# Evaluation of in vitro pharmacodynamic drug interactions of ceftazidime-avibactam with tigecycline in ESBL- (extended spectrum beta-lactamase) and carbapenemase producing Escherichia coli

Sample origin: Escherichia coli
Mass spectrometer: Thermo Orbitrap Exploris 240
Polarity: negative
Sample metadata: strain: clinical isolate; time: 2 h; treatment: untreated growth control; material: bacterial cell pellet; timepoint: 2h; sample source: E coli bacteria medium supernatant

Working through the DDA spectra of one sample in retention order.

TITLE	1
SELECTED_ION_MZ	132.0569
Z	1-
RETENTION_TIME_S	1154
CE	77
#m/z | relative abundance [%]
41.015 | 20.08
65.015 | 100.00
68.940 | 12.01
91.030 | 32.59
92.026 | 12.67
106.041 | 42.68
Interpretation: Composition C7H6N3-; not identified further.
Peak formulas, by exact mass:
m/z 106.041 C5H4N3- loss of C2H2
m/z 92.026 C4H2N3- loss of C3H4
m/z 91.030 C5H3N2- loss of C2H3N
m/z 65.015 C3HN2- loss of C4H5N

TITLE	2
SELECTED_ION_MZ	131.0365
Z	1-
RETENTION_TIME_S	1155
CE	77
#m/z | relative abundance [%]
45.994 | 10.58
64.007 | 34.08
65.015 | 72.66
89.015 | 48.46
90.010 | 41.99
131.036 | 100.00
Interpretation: Composition C6H3N4-; not identified further. Class: Organonitrogen compounds.
Peak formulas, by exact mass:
m/z 131.036 C6H3N4- precursor
m/z 90.010 C4N3- loss of C2H3N
m/z 65.015 C3HN2- loss of C3H2N2
m/z 64.007 C3N2-•

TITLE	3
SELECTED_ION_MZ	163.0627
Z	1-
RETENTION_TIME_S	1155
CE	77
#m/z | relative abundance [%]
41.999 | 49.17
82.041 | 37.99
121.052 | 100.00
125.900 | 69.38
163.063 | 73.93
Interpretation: Composition C7H7N4O-; not identified further.
Peak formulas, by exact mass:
m/z 163.063 C7H7N4O- precursor
m/z 121.052 C5H5N4- loss of C2H2O
m/z 82.041 C3H4N3- loss of C4H3NO
m/z 41.999 CNO- loss of C6H7N3

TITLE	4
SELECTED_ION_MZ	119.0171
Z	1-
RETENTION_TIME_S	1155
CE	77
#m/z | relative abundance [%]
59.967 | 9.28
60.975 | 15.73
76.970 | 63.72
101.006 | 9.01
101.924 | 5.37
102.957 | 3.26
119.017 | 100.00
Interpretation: Best ion formula, uncertain: C4H7O2S-.
Peak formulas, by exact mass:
m/z 119.017 C4H7O2S- precursor
m/z 101.006 C4H5OS- loss of H2O
m/z 76.970 CHO2S- loss of C3H6
m/z 60.975 CHOS- loss of C3H6O

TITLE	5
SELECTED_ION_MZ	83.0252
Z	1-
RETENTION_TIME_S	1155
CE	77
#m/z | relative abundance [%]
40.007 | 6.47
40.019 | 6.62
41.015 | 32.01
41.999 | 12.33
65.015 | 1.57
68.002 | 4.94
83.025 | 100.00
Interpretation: Composition C3H3N2O-; not identified further.
Peak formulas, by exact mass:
m/z 83.025 C3H3N2O- precursor
m/z 68.002 C2N2O-•
m/z 65.015 C3HN2- loss of H2O
m/z 41.999 CNO- loss of C2H3N
m/z 40.019 C2H2N- loss of HNCO

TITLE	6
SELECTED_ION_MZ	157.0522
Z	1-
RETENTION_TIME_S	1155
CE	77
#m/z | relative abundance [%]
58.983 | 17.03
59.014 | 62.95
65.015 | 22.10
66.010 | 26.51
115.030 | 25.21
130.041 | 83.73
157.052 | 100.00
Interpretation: Ion C8H5N4-, likely [M-H]- of C8H6N4; structure open.
Peak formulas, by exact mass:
m/z 157.052 C8H5N4- precursor
m/z 130.041 C7H4N3- loss of HCN
m/z 65.015 C3HN2- loss of C5H4N2
Structure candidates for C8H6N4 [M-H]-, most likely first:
[3-(cyanoamino)phenyl]cyanamide, N#CNc1cccc(NC#N)c1: 0.06
[2-(cyanoamino)phenyl]cyanamide, N#CNc1ccccc1NC#N: 0.06
quinoxaline-2,3-diimine, N=C1N=c2ccccc2=NC1=N: 0.05
[4-(cyanoamino)phenyl]cyanamide, N#CNc1ccc(NC#N)cc1: 0.04
something else: 0.79

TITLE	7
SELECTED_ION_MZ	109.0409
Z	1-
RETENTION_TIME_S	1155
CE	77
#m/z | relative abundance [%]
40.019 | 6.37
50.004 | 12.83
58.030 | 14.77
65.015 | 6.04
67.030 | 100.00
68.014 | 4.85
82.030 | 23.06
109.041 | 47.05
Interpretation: Ion C5H5N2O-, likely [M-H]- of C5H6N2O; structure open.
Peak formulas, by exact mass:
m/z 109.041 C5H5N2O- precursor
m/z 82.030 C4H4NO- loss of HCN
m/z 68.014 C3H2NO- loss of C2H3N
m/z 67.030 C3H3N2- loss of C2H2O
m/z 65.015 C3HN2- loss of C2H4O
m/z 50.004 C3N- loss of C2H5NO
m/z 40.019 C2H2N- loss of C3H3NO
Structure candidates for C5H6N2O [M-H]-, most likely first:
N-[(Z)-2-cyanoethenyl]acetamide, CC(=O)NC=CC#N: 0.30
N-(1-cyanoethenyl)acetamide, C=C(C#N)NC(C)=O: 0.08
something else: 0.62

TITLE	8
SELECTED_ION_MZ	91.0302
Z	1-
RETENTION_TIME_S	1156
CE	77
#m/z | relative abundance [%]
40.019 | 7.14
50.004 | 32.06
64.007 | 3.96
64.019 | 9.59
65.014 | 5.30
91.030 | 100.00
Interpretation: Composition C5H3N2-; not identified further.
Peak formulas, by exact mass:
m/z 91.030 C5H3N2- precursor
m/z 65.014 C3HN2- loss of C2H2
m/z 64.019 C4H2N- loss of HCN
m/z 64.007 C3N2-•
m/z 50.004 C3N- loss of C2H3N

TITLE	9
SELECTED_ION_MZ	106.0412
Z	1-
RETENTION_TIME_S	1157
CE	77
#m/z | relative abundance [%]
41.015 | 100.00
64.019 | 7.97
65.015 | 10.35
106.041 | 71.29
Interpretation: Ion C5H4N3-, likely [M-H]- of C5H5N3; structure open.
Peak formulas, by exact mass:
m/z 106.041 C5H4N3- precursor
m/z 65.015 C3HN2- loss of C2H3N
m/z 64.019 C4H2N- loss of CH2N2
Structure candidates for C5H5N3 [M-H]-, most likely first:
5-ethynyl-1H-imidazol-2-amine, C#Cc1cnc(N)[nH]1: 0.10
CC(CC#N)=NC#N (in silico): 0.04
something else: 0.86

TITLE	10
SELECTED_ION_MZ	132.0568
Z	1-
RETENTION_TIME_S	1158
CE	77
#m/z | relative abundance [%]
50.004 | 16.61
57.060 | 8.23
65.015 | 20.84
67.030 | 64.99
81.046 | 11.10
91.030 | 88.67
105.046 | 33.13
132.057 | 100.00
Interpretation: Composition C7H6N3-; not identified further.
Peak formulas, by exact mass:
m/z 132.057 C7H6N3- precursor
m/z 105.046 C6H5N2- loss of HCN
m/z 91.030 C5H3N2- loss of C2H3N
m/z 67.030 C3H3N2- loss of C4H3N
m/z 65.015 C3HN2- loss of C4H5N
m/z 50.004 C3N- loss of C4H6N2

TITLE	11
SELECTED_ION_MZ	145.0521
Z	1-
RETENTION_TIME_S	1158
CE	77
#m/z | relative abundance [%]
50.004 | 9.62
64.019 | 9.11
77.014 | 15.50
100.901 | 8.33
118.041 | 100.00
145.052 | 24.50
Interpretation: Ion C7H5N4-, likely [M-H]- of C7H6N4; structure open.
Peak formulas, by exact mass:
m/z 145.052 C7H5N4- precursor
m/z 118.041 C6H4N3- loss of HCN
m/z 77.014 C4HN2- loss of C3H4N2
m/z 64.019 C4H2N- loss of C3H3N3
m/z 50.004 C3N- loss of C4H5N3

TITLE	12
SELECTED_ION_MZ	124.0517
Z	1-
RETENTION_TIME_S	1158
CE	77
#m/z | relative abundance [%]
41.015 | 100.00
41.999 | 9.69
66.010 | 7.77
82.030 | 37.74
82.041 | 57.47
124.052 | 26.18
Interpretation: Composition C5H6N3O-; not identified further.
Peak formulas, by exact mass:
m/z 124.052 C5H6N3O- precursor
m/z 82.041 C3H4N3- loss of C2H2O
m/z 82.030 C4H4NO- loss of CH2N2
m/z 41.999 CNO- loss of C4H6N2
